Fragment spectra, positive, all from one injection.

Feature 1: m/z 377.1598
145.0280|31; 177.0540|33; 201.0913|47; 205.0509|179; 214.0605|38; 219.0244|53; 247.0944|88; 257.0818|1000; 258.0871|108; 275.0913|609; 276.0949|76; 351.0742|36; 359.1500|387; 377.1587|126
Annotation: Likely formula C20H24O7 ([M+H]+, ion C20H25O7+). Likely class: Coumarins and derivatives. Estimated probability 0.96. Observed at 384 s.
Fragment ions: 377.1587: precursor | 359.1500: C20H23O6+ | 275.0913: C15H15O5+ | 257.0818: C15H13O4+ | 201.0913: C13H13O2+

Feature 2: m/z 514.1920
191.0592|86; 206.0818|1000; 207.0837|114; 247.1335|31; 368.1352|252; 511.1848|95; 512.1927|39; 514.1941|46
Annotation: Likely formula C23H31NO12 ([M+H]+, ion C23H32NO12+). Likely class: Quinolines and derivatives. Estimated probability 0.97. Observed at 146 s.
Chance of each structure for C23H31NO12 [M+H]+: COc1cc(=O)n(C)c2c(OC3OC(COC4OC(C)C(O)C(O)C4O)C(O)C(O)C3O)cccc12 (in silico): 0.14 | none of these: 0.86
Fragment ions: 514.1941: precursor | 368.1352: C17H22NO8+ | 206.0818: C11H12NO3+

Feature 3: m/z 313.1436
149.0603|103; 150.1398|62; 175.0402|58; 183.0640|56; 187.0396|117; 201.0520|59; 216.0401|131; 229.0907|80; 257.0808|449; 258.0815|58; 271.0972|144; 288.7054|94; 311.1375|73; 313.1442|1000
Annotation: Ion formula C19H21O4+; adduct and structure open. Estimated probability 0.93. Observed at 524 s.
Fragment ions: 271.0972: C16H15O4+ | 257.0808: C15H13O4+ | 187.0396: C11H7O3+ | 175.0402: C10H7O3+ | 149.0603: C9H9O2+

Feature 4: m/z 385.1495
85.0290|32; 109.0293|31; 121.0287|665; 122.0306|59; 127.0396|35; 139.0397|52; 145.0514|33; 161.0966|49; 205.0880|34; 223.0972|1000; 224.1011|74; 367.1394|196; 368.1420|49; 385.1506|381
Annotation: Ion formula C18H25O9+; adduct and structure open. Estimated probability 0.99. Observed at 150 s.
Fragment ions: 385.1506: precursor | 367.1394: C18H23O8+ | 223.0972: C12H15O4+ | 161.0966: C11H13O+ | 139.0397: C7H7O3+ | 121.0287: C7H5O2+

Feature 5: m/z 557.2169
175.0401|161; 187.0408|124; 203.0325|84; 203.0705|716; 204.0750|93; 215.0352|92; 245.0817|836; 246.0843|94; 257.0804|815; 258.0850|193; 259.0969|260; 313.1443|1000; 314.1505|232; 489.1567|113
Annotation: Likely formula C33H32O8 ([M+H]+, ion C33H33O8+). Likely class: Coumarins and derivatives. Estimated probability 0.95. Observed at 486 s.
Chance of each structure for C33H32O8 [M+H]+: C=CC(C)(C)c1c2c(c(OC3c4c(ccc5ccc(=O)oc45)OC(C)(C)C3O)c3ccc(=O)oc13)C=CC(C)(C)O2: 0.18 | none of these: 0.82
Fragment ions: 489.1567: C28H25O8+ | 313.1443: C19H21O4+ | 259.0969: C15H15O4+ | 257.0804: C15H13O4+ | 245.0817: C14H13O4+ | 215.0352: C12H7O4+ | 203.0705: C12H11O3+ | 175.0401: C10H7O3+

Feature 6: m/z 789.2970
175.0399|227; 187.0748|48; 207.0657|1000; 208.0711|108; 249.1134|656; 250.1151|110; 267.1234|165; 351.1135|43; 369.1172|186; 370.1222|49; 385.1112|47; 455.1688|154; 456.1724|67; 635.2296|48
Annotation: Likely formula C39H48O17 ([M+H]+, ion C39H49O17+). Likely class: Lignan glycosides. Estimated probability 0.97. Observed at 205 s.
Chance of each structure for C39H48O17 [M+H]+: COc1cc(C=CC(=O)OCC2OC(OCC3C(CO)Cc4cc(OC)c(O)c(OC)c4C3c3cc(OC)c(O)c(OC)c3)C(O)C(O)C2O)cc(OC)c1O: 0.48 | COc1cc(C=CC(=O)OCC2OC(OCC3C(Cc4cc(OC)c(O)c(OC)c4)COC3c3cc(OC)c(O)c(OC)c3)C(O)C(O)C2O)cc(OC)c1O: 0.06 | COc1cc(C=CC(=O)OCC2OC(OCC3C(OC)Cc4cc(OC)c(O)c(OC)c4C3c3cc(OC)c(O)c(OC)c3)C(O)C(O)C2O)cc(OC)c1O: 0.06 | none of these: 0.40
Fragment ions: 369.1172: C17H21O9+ | 351.1135: C10H23O13+ | 267.1234: C14H19O5+ | 249.1134: C14H17O4+ | 207.0657: C11H11O4+ | 187.0748: C12H11O2+ | 175.0399: C10H7O3+

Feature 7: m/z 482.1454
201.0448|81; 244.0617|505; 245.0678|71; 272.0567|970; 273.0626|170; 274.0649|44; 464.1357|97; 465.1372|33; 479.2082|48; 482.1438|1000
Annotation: Likely formula C25H23NO9 ([M+H]+, ion C25H24NO9+). Likely class: Benzodioxanes. Estimated probability 0.96. Observed at 313 s.
Fragment ions: 482.1438: precursor | 464.1357: C25H22NO8+ | 272.0567: C14H10NO5+ | 244.0617: C13H10NO4+

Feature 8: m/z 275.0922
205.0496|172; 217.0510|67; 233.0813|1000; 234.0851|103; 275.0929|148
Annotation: Ion formula C15H15O5+; adduct and structure open. Estimated probability 1.00. Observed at 387 s.
Fragment ions: 275.0929: precursor | 233.0813: C13H13O4+ | 205.0496: C11H9O4+

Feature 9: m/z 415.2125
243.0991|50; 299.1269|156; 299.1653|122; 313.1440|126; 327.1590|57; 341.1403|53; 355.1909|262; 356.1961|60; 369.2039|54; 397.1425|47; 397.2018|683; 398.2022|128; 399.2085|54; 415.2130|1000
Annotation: Likely formula C24H30O6 ([M+H]+, ion C24H31O6+). Estimated probability 0.97. Observed at 449 s.
Fragment ions: 415.2130: precursor | 397.2018: C24H29O5+ | 355.1909: C22H27O4+ | 341.1403: C20H21O5+ | 327.1590: C20H23O4+ | 313.1440: C19H21O4+ | 299.1653: C19H23O3+

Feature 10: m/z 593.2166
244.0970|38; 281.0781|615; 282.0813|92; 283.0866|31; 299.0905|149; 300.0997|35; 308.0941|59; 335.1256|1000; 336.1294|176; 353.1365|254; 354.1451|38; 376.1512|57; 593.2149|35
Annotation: Likely formula C34H34O8 ([M+Na]+, ion C34H34NaO8+). Likely class: Coumarins and derivatives. Estimated probability 0.92. Observed at 424 s.
Fragment ions: 593.2149: precursor | 353.1365: C19H22NaO5+ | 335.1256: C19H20NaO4+ | 299.0905: C15H16NaO5+ | 281.0781: C15H14NaO4+

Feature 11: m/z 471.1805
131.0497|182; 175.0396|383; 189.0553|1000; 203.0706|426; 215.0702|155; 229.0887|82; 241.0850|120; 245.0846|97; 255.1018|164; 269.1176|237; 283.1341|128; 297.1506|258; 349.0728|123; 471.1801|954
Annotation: Likely formula C29H26O6 ([M+H]+, ion C29H27O6+). Estimated probability 0.92. Observed at 404 s.
Fragment ions: 471.1801: precursor | 283.1341: C18H19O3+ | 269.1176: C17H17O3+ | 255.1018: C16H15O3+ | 215.0702: C13H11O3+ | 203.0706: C12H11O3+ | 189.0553: C11H9O3+ | 175.0396: C10H7O3+ | 131.0497: C9H7O+

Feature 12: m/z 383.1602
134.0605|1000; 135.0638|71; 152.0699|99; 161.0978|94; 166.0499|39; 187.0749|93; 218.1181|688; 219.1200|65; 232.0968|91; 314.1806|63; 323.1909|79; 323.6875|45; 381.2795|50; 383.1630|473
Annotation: Likely formula C21H22N2O5 ([M+H]+, ion C21H23N2O5+). Estimated probability 0.92. Observed at 435 s.
Fragment ions: 383.1630: precursor | 232.0968: C13H14NO3+ | 218.1181: C13H16NO2+ | 187.0749: C12H11O2+ | 152.0699: C8H10NO2+ | 134.0605: C8H8NO+

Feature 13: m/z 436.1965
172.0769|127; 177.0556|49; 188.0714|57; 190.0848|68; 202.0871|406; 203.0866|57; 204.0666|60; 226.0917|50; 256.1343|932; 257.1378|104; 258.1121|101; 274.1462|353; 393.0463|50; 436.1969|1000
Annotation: Likely formula C22H29NO8 ([M+H]+, ion C22H30NO8+). Likely class: Quinolines and derivatives. Estimated probability 0.92. Observed at 98 s.
Fragment ions: 436.1969: precursor | 258.1121: C15H16NO3+ | 256.1343: C16H18NO2+ | 226.0917: C7H16NO7+ | 204.0666: C11H10NO3+ | 203.0866: C16H11+ | 202.0871: C12H12NO2+ | 188.0714: C11H10NO2+ | 177.0556: C10H9O3+ | 172.0769: C11H10NO+

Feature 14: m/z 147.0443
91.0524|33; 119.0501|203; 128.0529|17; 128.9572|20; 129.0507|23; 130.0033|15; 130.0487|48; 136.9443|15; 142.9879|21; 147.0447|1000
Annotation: Ion formula C9H7O2+; adduct and structure open. Estimated probability 1.00. Observed at 67 s.
Fragment ions: 147.0447: precursor | 119.0501: C8H7O+

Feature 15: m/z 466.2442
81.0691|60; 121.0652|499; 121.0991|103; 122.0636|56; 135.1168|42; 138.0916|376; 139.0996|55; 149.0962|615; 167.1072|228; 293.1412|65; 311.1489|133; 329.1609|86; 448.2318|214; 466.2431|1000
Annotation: Likely formula C24H35NO8 ([M+H]+, ion C24H36NO8+). Estimated probability 0.93. Observed at 131 s.
Fragment ions: 466.2431: precursor | 329.1609: C16H25O7+ | 311.1489: C16H23O6+ | 167.1072: C10H15O2+ | 149.0962: C10H13O+ | 138.0916: C8H12NO+ | 135.1168: C10H15+ | 121.0652: C8H9O+ | 81.0691: C6H9+

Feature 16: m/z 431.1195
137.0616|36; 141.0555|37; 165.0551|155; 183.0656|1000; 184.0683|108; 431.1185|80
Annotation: Likely formula C18H22O12 ([M+H]+, ion C18H23O12+). Likely class: Organooxygen compounds. Estimated probability 0.93. Observed at 172 s.
Fragment ions: 431.1185: precursor | 183.0656: C9H11O4+ | 165.0551: C9H9O3+

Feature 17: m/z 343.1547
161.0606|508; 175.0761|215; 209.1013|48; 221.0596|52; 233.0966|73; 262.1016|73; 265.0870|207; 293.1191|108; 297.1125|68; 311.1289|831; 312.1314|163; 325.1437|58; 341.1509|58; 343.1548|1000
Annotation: Likely formula C20H22O5 ([M+H]+, ion C20H23O5+). Estimated probability 0.92. Observed at 340 s.
Fragment ions: 325.1437: C20H21O4+ | 311.1289: C19H19O4+ | 297.1125: C18H17O4+ | 265.0870: C17H13O3+ | 233.0966: C17H13O+ | 175.0761: C11H11O2+ | 161.0606: C10H9O2+

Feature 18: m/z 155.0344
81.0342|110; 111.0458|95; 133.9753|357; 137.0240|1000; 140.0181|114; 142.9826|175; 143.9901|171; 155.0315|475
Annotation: Likely formula C7H6O4 ([M+H]+, ion C7H7O4+). Likely class: Benzene and substituted derivatives. Estimated probability 0.92. Observed at 62 s.
Chance of each structure for C7H6O4 [M+H]+: 2,5-dihydroxybenzoic acid, O=C(O)c1cc(O)ccc1O: 0.09 | 2,3-Dihydroxybenzoic acid, O=C(O)c1cccc(O)c1O: 0.08 | 2,4-Dihydroxybenzoic acid, O=C(O)c1ccc(O)cc1O: 0.06 | 2,6-Dihydroxybenzoic acid, O=C(O)c1c(O)cccc1O: 0.03 | none of these: 0.74
Fragment ions: 137.0240: C7H5O3+ | 81.0342: C5H5O+

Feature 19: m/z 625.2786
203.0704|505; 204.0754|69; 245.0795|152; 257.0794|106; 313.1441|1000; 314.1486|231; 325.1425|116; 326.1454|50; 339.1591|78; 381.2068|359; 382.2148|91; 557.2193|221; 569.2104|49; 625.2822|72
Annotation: Ion formula C38H41O8+; adduct and structure open. Likely class: Coumarins and derivatives. Estimated probability 1.00. Observed at 576 s.
Fragment ions: 625.2822: precursor | 557.2193: C33H33O8+ | 381.2068: C24H29O4+ | 339.1591: C21H23O4+ | 313.1441: C19H21O4+ | 203.0704: C12H11O3+

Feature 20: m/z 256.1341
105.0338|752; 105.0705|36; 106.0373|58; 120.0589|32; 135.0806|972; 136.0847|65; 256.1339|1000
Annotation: Ion formula C16H18NO2+; adduct and structure open. Likely class: Benzene and substituted derivatives. Estimated probability 1.00. Observed at 278 s.
Fragment ions: 256.1339: precursor | 135.0806: C9H11O+ | 105.0338: C7H5O+

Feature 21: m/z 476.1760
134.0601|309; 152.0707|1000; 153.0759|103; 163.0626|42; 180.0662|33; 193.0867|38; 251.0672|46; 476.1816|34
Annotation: Ion formula C20H30NO12+; adduct and structure open. Estimated probability 1.00. Observed at 116 s.
Fragment ions: 476.1816: precursor | 152.0707: C8H10NO2+ | 134.0601: C8H8NO+

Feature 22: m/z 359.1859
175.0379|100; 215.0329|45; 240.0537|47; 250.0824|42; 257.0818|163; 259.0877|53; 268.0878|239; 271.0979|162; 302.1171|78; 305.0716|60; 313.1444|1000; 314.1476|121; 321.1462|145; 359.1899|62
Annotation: Likely formula C21H26O5 ([M+H]+, ion C21H27O5+). Estimated probability 0.92. Observed at 487 s.
Fragment ions: 359.1899: precursor | 313.1444: C19H21O4+ | 271.0979: C16H15O4+ | 257.0818: C15H13O4+

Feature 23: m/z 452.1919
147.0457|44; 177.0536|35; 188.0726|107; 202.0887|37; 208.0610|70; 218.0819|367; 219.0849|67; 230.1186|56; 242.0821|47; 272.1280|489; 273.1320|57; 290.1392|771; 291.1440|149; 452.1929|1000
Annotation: Likely formula C22H29NO9 ([M+H]+, ion C22H30NO9+). Likely class: Quinolines and derivatives. Estimated probability 0.95. Observed at 89 s.
Fragment ions: 452.1929: precursor | 290.1392: C16H20NO4+ | 272.1280: C16H18NO3+ | 242.0821: C14H12NO3+ | 230.1186: C14H16NO2+ | 218.0819: C12H12NO3+ | 208.0610: C10H10NO4+

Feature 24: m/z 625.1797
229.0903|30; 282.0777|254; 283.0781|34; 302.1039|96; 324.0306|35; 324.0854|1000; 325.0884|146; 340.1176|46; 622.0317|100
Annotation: Ion formula C32H30N2NaO10+; adduct and structure open. Estimated probability 0.98. Observed at 318 s.
Fragment ions: 340.1176: C19H18NO5+ | 324.0854: C16H15NNaO5+ | 302.1039: C16H16NO5+ | 282.0777: C16H12NO4+

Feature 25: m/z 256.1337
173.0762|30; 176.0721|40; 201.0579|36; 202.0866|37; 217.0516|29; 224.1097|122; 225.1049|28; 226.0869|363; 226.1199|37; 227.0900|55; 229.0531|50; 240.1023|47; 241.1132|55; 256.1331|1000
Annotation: Ion formula C16H18NO2+; adduct and structure open. Estimated probability 0.92. Observed at 111 s.
Chance of each structure for C16H17NO2 [M+H]+: Carbazomycin A, COc1c(C)c(C)c2[nH]c3ccccc3c2c1OC: 0.14 | N-Methylschinifoline, C=C(C)C=Cc1c(OC)c2ccccc2n(C)c1=O: 0.05 | 1,3-dimethoxy-5,8-dimethyl-9H-carbazole, COc1cc(OC)c2[nH]c3c(C)ccc(C)c3c2c1: 0.04 | none of these: 0.77
Fragment ions: 256.1331: precursor | 240.1023: C15H14NO2+ | 226.0869: C14H12NO2+ | 202.0866: C12H12NO2+

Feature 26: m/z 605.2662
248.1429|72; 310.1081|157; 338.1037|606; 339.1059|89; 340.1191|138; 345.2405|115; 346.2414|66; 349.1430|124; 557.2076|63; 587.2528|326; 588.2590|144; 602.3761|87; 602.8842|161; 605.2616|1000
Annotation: Formula C30H33FN8O5 ([M+H]+), rings plus double bonds: 18. No structure assigned. Observed at 565 s.
Fragment ions: 605.2616: precursor | 587.2528: C30H32FN8O4+ | 557.2076: C28H26FN8O4+ | 248.1429: C18H18N+

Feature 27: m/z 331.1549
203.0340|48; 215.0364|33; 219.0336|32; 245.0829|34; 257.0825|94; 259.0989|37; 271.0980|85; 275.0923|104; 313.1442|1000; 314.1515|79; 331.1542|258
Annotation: Likely formula C19H22O5 ([M+H]+, ion C19H23O5+). Estimated probability 0.95. Observed at 374 s.
Fragment ions: 331.1542: precursor | 313.1442: C19H21O4+ | 275.0923: C15H15O5+ | 271.0980: C16H15O4+ | 203.0340: C11H7O4+

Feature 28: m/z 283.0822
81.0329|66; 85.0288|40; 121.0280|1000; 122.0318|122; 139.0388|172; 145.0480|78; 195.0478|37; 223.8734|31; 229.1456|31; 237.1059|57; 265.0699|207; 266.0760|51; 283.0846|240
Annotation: Ion formula C13H15O7+; adduct and structure open. Estimated probability 1.00. Observed at 130 s.
Fragment ions: 283.0846: precursor | 139.0388: C7H7O3+ | 121.0280: C7H5O2+ | 81.0329: C5H5O+

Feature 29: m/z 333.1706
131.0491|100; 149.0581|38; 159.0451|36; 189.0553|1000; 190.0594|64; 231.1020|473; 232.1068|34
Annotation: Ion formula C19H25O5+; adduct and structure open. This ion alone may not settle the call. Estimated probability 0.91. Observed at 421 s.
Fragment ions: 231.1020: C14H15O3+ | 189.0553: C11H9O3+ | 131.0491: C9H7O+

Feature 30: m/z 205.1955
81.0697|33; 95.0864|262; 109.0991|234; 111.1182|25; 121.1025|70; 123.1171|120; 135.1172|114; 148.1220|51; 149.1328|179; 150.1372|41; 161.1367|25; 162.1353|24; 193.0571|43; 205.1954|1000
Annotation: Ion formula C15H25+; adduct and structure open. Estimated probability 1.00. Observed at 446 s.
Fragment ions: 205.1954: precursor | 149.1328: C11H17+ | 135.1172: C10H15+ | 123.1171: C9H15+ | 95.0864: C7H11+ | 81.0697: C6H9+

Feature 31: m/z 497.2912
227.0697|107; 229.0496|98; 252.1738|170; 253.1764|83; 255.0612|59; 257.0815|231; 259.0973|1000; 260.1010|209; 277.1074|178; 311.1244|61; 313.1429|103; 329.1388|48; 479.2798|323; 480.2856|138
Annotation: Ion formula C30H41O6+; adduct and structure open. Estimated probability 0.93. Observed at 542 s.
Fragment ions: 479.2798: C30H39O5+ | 329.1388: C19H21O5+ | 313.1429: C19H21O4+ | 277.1074: C15H17O5+ | 259.0973: C15H15O4+ | 257.0815: C15H13O4+ | 229.0496: C13H9O4+ | 227.0697: C14H11O3+

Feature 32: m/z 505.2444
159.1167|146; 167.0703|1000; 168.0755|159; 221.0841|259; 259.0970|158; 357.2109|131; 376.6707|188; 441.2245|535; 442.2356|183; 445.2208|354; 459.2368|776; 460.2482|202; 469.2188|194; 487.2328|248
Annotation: Ion formula C27H37O9+; adduct and structure open. Estimated probability 0.96. Observed at 213 s.
Fragment ions: 487.2328: C27H35O8+ | 460.2482: C26H36O7+• | 459.2368: C26H35O7+ | 442.2356: C26H34O6+• | 259.0970: C15H15O4+ | 167.0703: C9H11O3+ | 159.1167: C12H15+

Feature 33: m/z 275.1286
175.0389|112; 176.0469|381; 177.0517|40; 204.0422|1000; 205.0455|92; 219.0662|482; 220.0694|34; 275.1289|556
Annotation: Tentative: O-Methylcedrelopsin (C16H18O4, [M+H]+), COc1cc2ccc(=O)oc2c(CC=C(C)C)c1OC, or a close isomer. Observed at 375 s.
Fragment ions: 275.1289: precursor | 219.0662: C12H11O4+ | 204.0422: C11H8O4+• | 176.0469: C10H8O3+•

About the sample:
Source: Citrus sinensis
Acquired on: maXis 4G
Preparation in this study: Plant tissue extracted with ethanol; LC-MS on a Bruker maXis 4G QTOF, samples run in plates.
Strain: Parson Brown
Hlb disease rating: 4
Health: Sick
Material: Roots
Genotype: rootstock: Sour Orange
Title: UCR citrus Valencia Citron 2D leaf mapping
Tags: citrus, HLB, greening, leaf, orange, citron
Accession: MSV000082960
